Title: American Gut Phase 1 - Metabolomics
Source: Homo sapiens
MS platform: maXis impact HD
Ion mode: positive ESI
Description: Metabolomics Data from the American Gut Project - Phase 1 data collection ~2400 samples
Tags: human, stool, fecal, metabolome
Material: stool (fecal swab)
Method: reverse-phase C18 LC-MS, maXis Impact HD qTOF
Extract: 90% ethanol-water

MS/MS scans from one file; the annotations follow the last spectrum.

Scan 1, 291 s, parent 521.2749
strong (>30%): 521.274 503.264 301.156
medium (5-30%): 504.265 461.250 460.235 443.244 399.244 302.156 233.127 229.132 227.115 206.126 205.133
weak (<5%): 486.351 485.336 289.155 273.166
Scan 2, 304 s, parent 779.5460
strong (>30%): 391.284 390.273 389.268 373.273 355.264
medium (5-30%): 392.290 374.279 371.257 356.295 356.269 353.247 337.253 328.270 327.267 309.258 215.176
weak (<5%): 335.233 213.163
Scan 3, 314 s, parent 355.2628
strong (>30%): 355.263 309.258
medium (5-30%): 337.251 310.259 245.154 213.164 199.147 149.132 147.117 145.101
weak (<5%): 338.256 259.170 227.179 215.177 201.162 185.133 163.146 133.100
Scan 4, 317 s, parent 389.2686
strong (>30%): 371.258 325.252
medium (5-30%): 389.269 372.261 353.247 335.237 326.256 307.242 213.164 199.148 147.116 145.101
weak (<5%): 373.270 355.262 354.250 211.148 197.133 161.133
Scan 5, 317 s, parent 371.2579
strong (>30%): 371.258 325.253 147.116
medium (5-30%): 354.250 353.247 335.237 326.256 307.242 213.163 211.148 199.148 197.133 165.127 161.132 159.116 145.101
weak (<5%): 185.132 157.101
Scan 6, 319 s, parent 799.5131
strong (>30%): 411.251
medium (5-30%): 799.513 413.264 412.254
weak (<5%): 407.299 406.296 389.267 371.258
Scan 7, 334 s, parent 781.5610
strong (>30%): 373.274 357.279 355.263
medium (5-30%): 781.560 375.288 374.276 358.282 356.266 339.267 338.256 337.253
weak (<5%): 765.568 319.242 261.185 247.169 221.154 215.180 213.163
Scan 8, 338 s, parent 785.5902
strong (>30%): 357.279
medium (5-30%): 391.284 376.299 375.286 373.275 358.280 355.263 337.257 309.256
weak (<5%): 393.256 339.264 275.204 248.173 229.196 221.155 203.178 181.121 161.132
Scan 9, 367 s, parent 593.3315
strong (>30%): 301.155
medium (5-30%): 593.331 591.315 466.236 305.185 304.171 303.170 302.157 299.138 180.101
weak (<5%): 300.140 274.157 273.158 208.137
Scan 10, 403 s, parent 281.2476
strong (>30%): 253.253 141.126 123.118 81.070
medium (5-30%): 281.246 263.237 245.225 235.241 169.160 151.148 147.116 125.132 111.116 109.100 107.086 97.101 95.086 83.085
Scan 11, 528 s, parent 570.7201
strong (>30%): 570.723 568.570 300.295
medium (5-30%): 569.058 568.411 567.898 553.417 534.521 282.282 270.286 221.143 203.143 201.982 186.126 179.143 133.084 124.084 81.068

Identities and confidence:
1 (521.2749): Unassigned.
2 (779.5460): Unassigned.
3 (355.2628): Composition C24H35O2+; not identified further. Likely class: Steroids and steroid derivatives. Possibly formed in the source. Estimated probability 1.00.
Peaks:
m/z 133.100 C10H13+
m/z 145.101 C11H13+
m/z 147.117 C11H15+
m/z 149.132 C11H17+
m/z 185.133 C14H17+ (loss of C10H18O2)
m/z 199.147 C15H19+ (loss of C9H16O2)
m/z 213.164 C16H21+ (loss of C8H14O2)
m/z 227.179 C17H23+ (loss of C7H12O2)
m/z 245.154 C16H21O2+ (loss of C8H14)
m/z 309.258 C23H33+ (loss of CH2O2)
m/z 337.251 C24H33O+ (loss of H2O)
m/z 355.263 precursor
4 (389.2686): Composition C24H37O4+; not identified further. Likely class: Steroids and steroid derivatives. Estimated probability 1.00.
Peaks:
m/z 145.101 C11H13+
m/z 147.116 C11H15+
m/z 161.133 C12H17+
m/z 199.148 C15H19+ (loss of C9H18O4)
m/z 211.148 C16H19+ (loss of C8H18O4)
m/z 213.164 C16H21+ (loss of C8H16O4)
m/z 307.242 C23H31+ (loss of CH6O4)
m/z 325.252 C23H33O+ (loss of CH2O2 + H2O)
m/z 335.237 C24H31O+ (loss of 3 H2O)
m/z 353.247 C24H33O2+ (loss of 2 H2O)
m/z 371.258 C24H35O3+ (loss of H2O)
m/z 389.269 precursor
5 (371.2579): Composition C24H35O3+; not identified further. Likely class: Steroids and steroid derivatives. Possibly formed in the source. Estimated probability 1.00. May be an in-source fragment of 4.
Peaks:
m/z 145.101 C11H13+
m/z 147.116 C11H15+
m/z 157.101 C12H13+
m/z 159.116 C12H15+
m/z 161.132 C12H17+
m/z 165.127 C11H17O+
m/z 185.132 C14H17+ (loss of C10H18O3)
m/z 199.148 C15H19+ (loss of C9H16O3)
m/z 211.148 C16H19+ (loss of C8H16O3)
m/z 213.163 C16H21+ (loss of C8H14O3)
m/z 307.242 C23H31+ (loss of CH2O2 + H2O)
m/z 325.253 C23H33O+ (loss of CH2O2)
m/z 335.237 C24H31O+ (loss of 2 H2O)
m/z 353.247 C24H33O2+ (loss of H2O)
m/z 371.258 precursor
6 (799.5131): Composition C48H72NaO8+; not identified further. Likely class: Steroids and steroid derivatives. Estimated probability 1.00.
Peaks:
m/z 371.258 C24H35O3+
m/z 413.264 C24H38NaO4+
m/z 799.513 precursor
7 (781.5610): Composition C48H77O8+; not identified further. Likely class: Steroids and steroid derivatives.
Peaks:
m/z 247.169 C16H23O2+
m/z 319.242 C24H31+
m/z 337.253 C24H33O+
m/z 339.267 C24H35O+
m/z 355.263 C24H35O2+
m/z 357.279 C24H37O2+
m/z 373.274 C24H37O3+
m/z 375.288 C24H39O3+
m/z 781.560 precursor
8 (785.5902): Composition C48H81O8+; not identified further. Likely class: Steroids and steroid derivatives. Estimated probability 1.00.
Peaks:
m/z 161.132 C12H17+
m/z 181.121 C11H17O2+
m/z 203.178 C15H23+
m/z 309.256 C23H33+
m/z 337.257 C17H37O6+
m/z 355.263 C24H35O2+
m/z 357.279 C24H37O2+
m/z 391.284 C24H39O4+
m/z 393.256 C30H33+
Ranked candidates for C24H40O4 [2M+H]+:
Deoxycholic acid, CC(CCC(=O)O)C1CCC2C3CCC4CC(O)CCC4(C)C3CC(O)C12C: 0.30
ChenoDeoxyCholic acid, CC(CCC(=O)O)C1CCC2C3C(O)CC4CC(O)CCC4(C)C3CCC12C: 0.13
Hyodeoxycholic acid, CC(CCC(=O)O)C1CCC2C3CC(O)C4CC(O)CCC4(C)C3CCC12C: 0.05
CC(CCC(=O)O)C1CCC2C3CCC4CC(O)CCC4(C)C3C(O)CC12C: 0.04
1beta,3alpha-Dihydroxy-5beta-cholan-24-oic Acid, CC(CCC(=O)O)C1CCC2C3CCC4CC(O)CC(O)C4(C)C3CCC12C: 0.03
something else: 0.45
9 (593.3315): Likely formula C33H44N4O6 ([M+H]+, ion C33H45N4O6+).
Peaks:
m/z 180.101 C10H14NO2+
m/z 273.158 C16H21N2O2+
m/z 299.138 C17H19N2O3+
m/z 301.155 C17H21N2O3+
m/z 303.170 C17H23N2O3+
m/z 305.185 C17H25N2O3+
m/z 466.236 C31H32NO3+ (loss of C2H13N3O3)
m/z 593.331 precursor
Ranked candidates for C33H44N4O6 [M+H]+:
Urobilinogen, CCC1=C(C)C(Cc2[nH]c(Cc3[nH]c(CC4NC(=O)C(C)=C4CC)c(C)c3CCC(=O)O)c(CCC(=O)O)c2C)NC1=O: 0.45
something else: 0.55
10 (281.2476): Composition C18H33O2+; not identified further.
Peaks:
m/z 81.070 C6H9+
m/z 83.085 C6H11+ (loss of C12H22O2)
m/z 95.086 C7H11+ (loss of C11H22O2)
m/z 97.101 C7H13+ (loss of C11H20O2)
m/z 107.086 C8H11+ (loss of C10H22O2)
m/z 111.116 C8H15+ (loss of C10H18O2)
m/z 125.132 C9H17+ (loss of C9H16O2)
m/z 141.126 C9H17O+ (loss of C9H16O)
m/z 147.116 C11H15+ (loss of C7H18O2)
m/z 151.148 C11H19+ (loss of C7H14O2)
m/z 235.241 C17H31+ (loss of CH2O2)
m/z 245.225 C18H29+ (loss of 2 H2O)
m/z 253.253 C17H33O+ (loss of CO)
m/z 263.237 C18H31O+ (loss of H2O)
m/z 281.246 precursor
11 (570.7201): Unknown.
